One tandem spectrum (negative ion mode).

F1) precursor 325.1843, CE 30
59.0137 4 <C2H3O2->; 61.9882 3; 65.9983 1; 113.0605 1 <C6H9O2->;
154.9471 5; 183.0120 5 <C8H7O3S->; 184.0192 1; 227.2016 14 <C14H27O2->;
228.2052 6; 244.9954 2; 283.2429 2; 308.0435 1;
325.1841 100 <precursor>
-> Composition C18H29O3S-; not identified further. Likely class: Benzene and substituted derivatives. tR 2.2 min.

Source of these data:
Source: Homo sapiens
Mass spectrometer: Thermo Q Exactive Orbitrap
Preparation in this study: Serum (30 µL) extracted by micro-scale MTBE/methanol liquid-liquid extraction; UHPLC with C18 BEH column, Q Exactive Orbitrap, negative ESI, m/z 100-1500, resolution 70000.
Material: blood serum
Treatment: ayahuasca
Clinical group: healthy control
Run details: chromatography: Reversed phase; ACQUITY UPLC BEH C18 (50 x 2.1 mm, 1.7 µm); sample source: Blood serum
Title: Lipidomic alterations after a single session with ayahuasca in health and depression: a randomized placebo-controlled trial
